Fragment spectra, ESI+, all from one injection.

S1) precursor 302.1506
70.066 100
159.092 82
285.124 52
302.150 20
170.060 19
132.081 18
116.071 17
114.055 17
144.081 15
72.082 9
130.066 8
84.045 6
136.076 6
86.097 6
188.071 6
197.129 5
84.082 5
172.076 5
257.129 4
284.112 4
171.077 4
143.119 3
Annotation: Composition C16H20N3O3+; not identified further. May be an in-source fragment. Confidence 1.00. Retention 364 s.
Annotated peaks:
  70.066: C4H8N+
  72.082: C4H10N+
  84.045: C4H6NO+
  84.082: C5H10N+
  86.097: C5H12N+
  114.055: C5H8NO2+
  116.071: C5H10NO2+
  130.066: C9H8N+
  132.081: C9H10N+
  136.076: C8H10NO+
  144.081: C10H10N+
  159.092: C10H11N2+
  170.060: C11H8NO+
  171.077: C7H11N2O3+
  172.076: C11H10NO+
  188.071: C11H10NO2+
  197.129: C10H17N2O2+
  257.129: C15H17N2O2+ (CH3NO lost)
  285.124: C16H17N2O3+ (NH3 lost)
  302.150: precursor

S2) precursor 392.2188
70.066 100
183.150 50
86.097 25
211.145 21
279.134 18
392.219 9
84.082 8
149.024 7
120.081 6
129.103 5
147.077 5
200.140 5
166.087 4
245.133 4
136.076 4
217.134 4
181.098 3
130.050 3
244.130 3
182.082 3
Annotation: C20H30N3O5+; most likely C20H29N3O5 as [M+H]+. No structure assigned. Confidence 1.00. Retention 347 s.
Annotated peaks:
  70.066: C4H8N+
  84.082: C5H10N+
  86.097: C5H12N+
  120.081: C8H10N+
  129.103: C6H13N2O+
  147.077: C5H11N2O3+
  149.024: C8H5O3+
  166.087: C9H12NO2+
  183.150: C10H19N2O+
  200.140: C9H18N3O2+
  211.145: C11H19N2O2+
  245.133: C19H17+
  279.134: C14H19N2O4+
  392.219: precursor

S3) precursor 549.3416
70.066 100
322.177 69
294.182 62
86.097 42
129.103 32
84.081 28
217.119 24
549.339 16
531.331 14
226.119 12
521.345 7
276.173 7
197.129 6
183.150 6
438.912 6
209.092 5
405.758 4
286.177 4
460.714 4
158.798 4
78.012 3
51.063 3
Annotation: C27H45N6O6+; most likely C27H44N6O6 as [M+H]+. No structure assigned. Confidence 0.95. Retention 354 s.
Annotated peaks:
  70.066: C4H8N+
  84.081: C5H10N+
  86.097: C5H12N+
  129.103: C6H13N2O+
  183.150: C10H19N2O+
  197.129: C10H17N2O2+
  209.092: C10H13N2O3+
  217.119: C9H17N2O4+
  294.182: C15H24N3O3+
  322.177: C16H24N3O4+
  521.345: C26H45N6O5+ (CO lost)
  531.331: C27H43N6O5+ (H2O lost)
  549.339: precursor

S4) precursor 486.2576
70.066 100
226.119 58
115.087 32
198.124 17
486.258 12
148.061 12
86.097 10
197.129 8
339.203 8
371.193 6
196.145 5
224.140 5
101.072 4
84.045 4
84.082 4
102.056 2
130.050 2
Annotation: C21H36N5O8+; most likely C21H35N5O8 as [M+H]+. No structure assigned. Confidence 1.00. Retention 349 s.
Annotated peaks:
  70.066: C4H8N+
  84.045: C4H6NO+
  86.097: C5H12N+
  101.072: C4H9N2O+
  115.087: C5H11N2O+
  148.061: C5H10NO4+
  196.145: C10H18N3O+
  197.129: C10H17N2O2+
  198.124: C9H16N3O2+
  224.140: C11H18N3O2+
  226.119: C10H16N3O3+
  371.193: C16H27N4O6+
  486.258: precursor
Structure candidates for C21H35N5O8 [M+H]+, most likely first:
  CC(C)CC(NC(=O)C(CCC(N)=O)NC(=O)C1CCCN1)C(=O)NC(CCC(=O)O)C(=O)O (in silico): 8%
  CCC(C)C(NC(=O)C(CCC(N)=O)NC(=O)C1CCCN1)C(=O)NC(CCC(=O)O)C(=O)O (in silico): 6%
  other: 86%

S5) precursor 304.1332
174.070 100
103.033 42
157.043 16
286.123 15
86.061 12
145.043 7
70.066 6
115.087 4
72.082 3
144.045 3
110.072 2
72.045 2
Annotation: C12H22N3O4S+; most likely C12H21N3O4S as [M+H]+. No structure assigned. Confidence 0.97. Retention 331 s.
Annotated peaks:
  70.066: C4H8N+
  86.061: C4H8NO+
  103.033: C3H7N2S+
  145.043: C5H9N2OS+
  157.043: C6H9N2OS+
  174.070: C6H12N3OS+
  286.123: C12H20N3O3S+ (H2O lost)

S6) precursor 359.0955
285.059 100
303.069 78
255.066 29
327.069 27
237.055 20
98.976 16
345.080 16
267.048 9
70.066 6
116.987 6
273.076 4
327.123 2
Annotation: Formula only (level 4): ion C19H19O5S+; adduct uncertain. Retention 369 s.
Annotated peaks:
  98.976: H3O4S+
  237.055: C15H9O3+
  255.066: C15H11O4+
  267.048: C16H11O2S+ (C3H8O3 lost)
  285.059: C16H13O3S+ (C3H6O2 lost)
  303.069: C16H15O4S+ (C3H4O lost)
  327.069: C18H15O4S+ (CH4O lost)
  345.080: C18H17O5S+ (CH2 lost)

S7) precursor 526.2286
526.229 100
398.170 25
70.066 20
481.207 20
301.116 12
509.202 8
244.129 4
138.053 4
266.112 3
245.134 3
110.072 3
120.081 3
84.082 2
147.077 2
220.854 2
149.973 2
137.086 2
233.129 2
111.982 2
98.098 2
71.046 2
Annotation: C24H33N5NaO7+; most likely C24H33N5O7 as [M+Na]+. No structure assigned. Confidence 0.99. Retention 366 s.
Annotated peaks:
  70.066: C4H8N+
  84.082: C5H10N+
  98.098: C6H12N+
  110.072: C5H8N3+
  120.081: C8H10N+
  138.053: C5H9NNaO2+
  147.077: C5H11N2O3+
  233.129: C13H17N2O2+
  244.129: C10H18N3O4+
  245.134: C19H17+
  266.112: C10H17N3NaO4+
  481.207: C23H30N4NaO6+ (CH3NO lost)
  509.202: C24H30N4NaO7+ (NH3 lost)
  526.229: precursor

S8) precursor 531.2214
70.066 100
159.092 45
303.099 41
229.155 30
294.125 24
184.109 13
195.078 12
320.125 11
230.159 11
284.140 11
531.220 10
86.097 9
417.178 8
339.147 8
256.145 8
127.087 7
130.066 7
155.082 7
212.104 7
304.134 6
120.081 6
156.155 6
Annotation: C24H31N6O8+; most likely C24H30N6O8 as [M+H]+. No structure assigned. Likely class: Polypeptides. Confidence 0.95. Retention 377 s.
Annotated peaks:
  70.066: C4H8N+
  86.097: C5H12N+
  120.081: C8H10N+
  127.087: C6H11N2O+
  130.066: C9H8N+
  155.082: C7H11N2O2+
  159.092: C10H11N2+
  184.109: C8H14N3O2+
  195.078: C9H11N2O3+
  212.104: C9H14N3O3+
  229.155: C11H21N2O3+
  256.145: C15H18N3O+
  284.140: C16H18N3O2+
  294.125: C17H16N3O2+
  303.099: C15H15N2O5+
  304.134: C20H18NO2+
  320.125: C15H18N3O5+
  339.147: C18H19N4O3+
  417.178: C20H25N4O6+
  531.220: precursor
Structure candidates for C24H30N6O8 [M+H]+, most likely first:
  NC(=O)CC(N)C(=O)N1CCCC1C(=O)NC(Cc1c[nH]c2ccccc12)C(=O)NC(CC(=O)O)C(=O)O (in silico): 22%
  other: 78%

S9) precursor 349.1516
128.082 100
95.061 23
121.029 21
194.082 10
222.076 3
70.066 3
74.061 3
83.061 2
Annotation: C16H21N4O5+; most likely C16H20N4O5 as [M+H]+. No structure assigned. Confidence 0.97. Retention 339 s.
Annotated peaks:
  95.061: C5H7N2+
  121.029: C7H5O2+
  128.082: C5H10N3O+
  194.082: C10H12NO3+
Structure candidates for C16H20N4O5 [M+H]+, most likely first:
  CC1OC(c2cccc(O)c2O)NC1C(=O)N(O)CCc1cnc[nH]1: 15%
  CC(O)C(NC(=O)c1ccccc1O)C(=O)N(O)CCc1cnc[nH]1 (in silico): 9%
  CC(O)C(NC(=O)c1ccc(O)cc1)C(=O)N(O)CCc1cnc[nH]1 (in silico): 3%
  other: 73%

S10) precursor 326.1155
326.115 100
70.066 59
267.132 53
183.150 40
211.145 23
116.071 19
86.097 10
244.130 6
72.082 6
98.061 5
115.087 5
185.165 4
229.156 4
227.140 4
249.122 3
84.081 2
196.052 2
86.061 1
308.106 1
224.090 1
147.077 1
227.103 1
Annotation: C12H21N3NaO4S+; most likely C12H21N3O4S as [M+Na]+. No structure assigned. Another ion of the same compound would help confirm this. Confidence 0.91. Retention 330 s.
Annotated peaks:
  70.066: C4H8N+
  72.082: C4H10N+
  86.097: C5H12N+
  98.061: C5H8NO+
  115.087: C5H11N2O+
  116.071: C5H10NO2+
  183.150: C10H19N2O+
  185.165: C10H21N2O+
  211.145: C11H19N2O2+
  227.140: C11H19N2O3+ (CH2NNaOS lost)
  229.156: C11H21N2O3+ (CNNaOS lost)
  244.130: C10H18N3O4+ (C2H3NaS lost)
  249.122: C11H18N2NaO3+ (CH3NOS lost)
  267.132: C11H20N2NaO4+ (CHNS lost)
  326.115: precursor

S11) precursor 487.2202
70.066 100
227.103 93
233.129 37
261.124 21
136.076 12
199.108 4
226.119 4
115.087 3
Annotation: Composition C24H31N4O7+; not identified further. Confidence 1.00. Retention 363 s.
Annotated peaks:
  70.066: C4H8N+
  136.076: C8H10NO+
  199.108: C9H15N2O3+
  226.119: C10H16N3O3+
  227.103: C10H15N2O4+
  233.129: C13H17N2O2+
  261.124: C14H17N2O3+

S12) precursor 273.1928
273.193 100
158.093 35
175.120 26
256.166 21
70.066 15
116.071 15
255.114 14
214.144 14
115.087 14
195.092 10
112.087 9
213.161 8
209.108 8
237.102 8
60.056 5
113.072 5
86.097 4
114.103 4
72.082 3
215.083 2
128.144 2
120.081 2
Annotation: C12H25N4O3+; most likely C12H24N4O3 as [M+H]+. No structure assigned. Likely class: Carboxylic acids and derivatives. Confidence 0.98. Retention 352 s.
Annotated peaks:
  70.066: C4H8N+
  72.082: C4H10N+
  86.097: C5H12N+
  112.087: C5H10N3+
  113.072: C5H9N2O+
  114.103: C5H12N3+
  115.087: C5H11N2O+
  116.071: C5H10NO2+
  120.081: C8H10N+
  128.144: C8H18N+
  158.093: C6H12N3O2+
  175.120: C6H15N4O2+ (C6H10O lost)
  213.161: C11H21N2O2+ (CH4N2O lost)
  214.144: C11H20NO3+ (CH5N3 lost)
  256.166: C12H22N3O3+ (NH3 lost)
  273.193: precursor

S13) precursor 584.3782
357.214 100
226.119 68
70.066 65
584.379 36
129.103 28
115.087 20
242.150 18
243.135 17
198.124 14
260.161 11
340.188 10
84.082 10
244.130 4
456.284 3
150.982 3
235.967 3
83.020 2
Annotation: C27H50N7O7+; most likely C27H49N7O7 as [M+H]+. No structure assigned. Confidence 1.00. Retention 361 s.
Annotated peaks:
  70.066: C4H8N+
  84.082: C5H10N+
  115.087: C5H11N2O+
  129.103: C6H13N2O+
  198.124: C9H16N3O2+
  226.119: C10H16N3O3+
  242.150: C11H20N3O3+
  243.135: C11H19N2O4+
  244.130: C10H18N3O4+
  260.161: C11H22N3O4+
  340.188: C16H26N3O5+
  357.214: C16H29N4O5+
  584.379: precursor
Structure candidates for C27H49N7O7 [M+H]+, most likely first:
  CC(C)CC(NC(=O)C(CCC(N)=O)NC(=O)C1CCCN1C(=O)C(NC(=O)C(N)CCCCN)C(C)C)C(=O)O (in silico): 9%
  CCC(C)C(NC(=O)C(CCC(N)=O)NC(=O)C1CCCN1C(=O)C(NC(=O)C(N)CCCCN)C(C)C)C(=O)O (in silico): 3%
  other: 88%

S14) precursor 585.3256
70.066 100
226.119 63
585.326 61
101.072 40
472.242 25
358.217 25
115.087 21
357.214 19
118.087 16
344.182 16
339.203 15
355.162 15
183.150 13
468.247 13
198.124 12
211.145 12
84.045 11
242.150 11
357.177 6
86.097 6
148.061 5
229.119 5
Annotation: C26H45N6O9+; most likely C26H44N6O9 as [M+H]+. No structure assigned. Confidence 0.99. Retention 372 s.
Annotated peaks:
  70.066: C4H8N+
  84.045: C4H6NO+
  86.097: C5H12N+
  101.072: C4H9N2O+
  115.087: C5H11N2O+
  118.087: C5H12NO2+
  148.061: C5H10NO4+
  183.150: C10H19N2O+
  198.124: C9H16N3O2+
  211.145: C11H19N2O2+
  226.119: C10H16N3O3+
  229.119: C10H17N2O4+
  242.150: C11H20N3O3+
  344.182: C15H26N3O6+
  355.162: C15H23N4O6+
  357.177: C15H25N4O6+
  358.217: C23H26N4+•
  468.247: C21H34N5O7+
  472.242: C20H34N5O8+
  585.326: precursor

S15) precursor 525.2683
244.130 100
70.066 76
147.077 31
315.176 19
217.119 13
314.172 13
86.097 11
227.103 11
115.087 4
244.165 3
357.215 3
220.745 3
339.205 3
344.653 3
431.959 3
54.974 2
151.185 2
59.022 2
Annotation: C23H37N6O8+; most likely C23H36N6O8 as [M+H]+. No structure assigned. Confidence 0.90. Retention 348 s.
Annotated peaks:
  70.066: C4H8N+
  86.097: C5H12N+
  147.077: C5H11N2O3+
  217.119: C9H17N2O4+
  227.103: C10H15N2O4+
  244.130: C10H18N3O4+
  314.172: C14H24N3O5+
Structure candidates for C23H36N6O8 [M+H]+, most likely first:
  CC(C)CC(NC(=O)CNC(=O)C1CCC(=O)N1)C(=O)N1CCCC1C(=O)NC(CCC(N)=O)C(=O)O (in silico): 9%
  CCC(C)C(NC(=O)CNC(=O)C1CCC(=O)N1)C(=O)N1CCCC1C(=O)NC(CCC(N)=O)C(=O)O (in silico): 4%
  other: 87%

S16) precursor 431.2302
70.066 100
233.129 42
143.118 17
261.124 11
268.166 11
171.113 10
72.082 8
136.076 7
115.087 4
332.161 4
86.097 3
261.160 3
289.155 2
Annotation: C22H31N4O5+; most likely C22H30N4O5 as [M+H]+. No structure assigned. Confidence 0.97. Retention 364 s.
Annotated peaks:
  70.066: C4H8N+
  72.082: C4H10N+
  115.087: C5H11N2O+
  136.076: C8H10NO+
  143.118: C7H15N2O+
  171.113: C8H15N2O2+
  233.129: C13H17N2O2+
  261.124: C14H17N2O3+
  268.166: C13H22N3O3+
  332.161: C17H22N3O4+ (C5H9NO lost)

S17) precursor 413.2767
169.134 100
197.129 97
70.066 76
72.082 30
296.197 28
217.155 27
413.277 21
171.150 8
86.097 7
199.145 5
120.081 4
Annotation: C20H37N4O5+; most likely C20H36N4O5 as [M+H]+. No structure assigned. Likely class: Polypeptides. Confidence 0.97. Retention 371 s.
Annotated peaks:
  70.066: C4H8N+
  72.082: C4H10N+
  86.097: C5H12N+
  169.134: C9H17N2O+
  171.150: C9H19N2O+
  197.129: C10H17N2O2+
  199.145: C10H19N2O2+
  217.155: C10H21N2O3+
  296.197: C15H26N3O3+
  413.277: precursor
Structure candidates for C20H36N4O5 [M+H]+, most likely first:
  CC(C)C(NC(=O)C(NC(=O)C(NC(=O)C1CCCN1)C(C)C)C(C)C)C(=O)O (in silico): 20%
  other: 80%

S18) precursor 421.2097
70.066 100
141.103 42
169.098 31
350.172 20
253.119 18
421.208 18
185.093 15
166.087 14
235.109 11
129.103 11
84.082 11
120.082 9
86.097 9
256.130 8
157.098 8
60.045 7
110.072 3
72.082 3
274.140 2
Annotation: C20H29N4O6+; most likely C20H28N4O6 as [M+H]+. No structure assigned. Likely class: Polypeptides. Confidence 1.00. Retention 348 s.
Annotated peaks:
  60.045: C2H6NO+
  70.066: C4H8N+
  84.082: C5H10N+
  86.097: C5H12N+
  120.082: C8H10N+
  129.103: C6H13N2O+
  141.103: C7H13N2O+
  157.098: C7H13N2O2+
  166.087: C9H12NO2+
  169.098: C8H13N2O2+
  185.093: C8H13N2O3+
  235.109: C12H15N2O3+
  253.119: C12H17N2O4+
  256.130: C11H18N3O4+
  350.172: C17H24N3O5+ (C3H5NO lost)
  421.208: precursor
Structure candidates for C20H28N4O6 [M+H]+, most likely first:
  CC(N)C(=O)N1CCCC1C(=O)NC(CO)C(=O)NC(Cc1ccccc1)C(=O)O (in silico): 22%
  other: 78%

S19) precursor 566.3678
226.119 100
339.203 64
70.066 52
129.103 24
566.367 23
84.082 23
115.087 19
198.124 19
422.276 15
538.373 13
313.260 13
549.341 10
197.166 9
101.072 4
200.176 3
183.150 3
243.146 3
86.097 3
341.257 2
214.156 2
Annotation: C27H48N7O6+; most likely C27H47N7O6 as [M+H]+. No structure assigned. Likely class: Carboxylic acids and derivatives. Confidence 1.00. Retention 349 s.
Annotated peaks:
  70.066: C4H8N+
  84.082: C5H10N+
  115.087: C5H11N2O+
  129.103: C6H13N2O+
  197.166: C11H21N2O+
  198.124: C9H16N3O2+
  226.119: C10H16N3O3+
  313.260: C16H33N4O2+
  339.203: C16H27N4O4+
  538.373: C26H48N7O5+ (CO lost)
  549.341: C27H45N6O6+ (NH3 lost)
  566.367: precursor

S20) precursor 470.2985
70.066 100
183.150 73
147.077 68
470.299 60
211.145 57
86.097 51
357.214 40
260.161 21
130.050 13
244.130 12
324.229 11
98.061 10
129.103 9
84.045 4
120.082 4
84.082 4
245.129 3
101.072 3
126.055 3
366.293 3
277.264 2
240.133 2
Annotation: C22H40N5O6+; most likely C22H39N5O6 as [M+H]+. No structure assigned. Confidence 0.99. Retention 329 s.
Annotated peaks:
  70.066: C4H8N+
  84.045: C4H6NO+
  86.097: C5H12N+
  98.061: C5H8NO+
  120.082: C8H10N+
  129.103: C6H13N2O+
  130.050: C5H8NO3+
  147.077: C5H11N2O3+
  183.150: C10H19N2O+
  211.145: C11H19N2O2+
  244.130: C10H18N3O4+
  260.161: C11H22N3O4+
  324.229: C17H30N3O3+
  357.214: C16H29N4O5+
  470.299: precursor

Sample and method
Organism: Pseudomonas fluorescens
Mass spectrometer: Q Exactive
Preparation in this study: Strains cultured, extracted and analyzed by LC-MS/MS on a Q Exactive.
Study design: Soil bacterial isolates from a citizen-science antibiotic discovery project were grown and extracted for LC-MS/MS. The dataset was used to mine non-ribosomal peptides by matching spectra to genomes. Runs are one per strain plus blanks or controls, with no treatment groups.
Strain: FW300-N2E3
Dataset: Tiny Earth JGI strains Batch 1
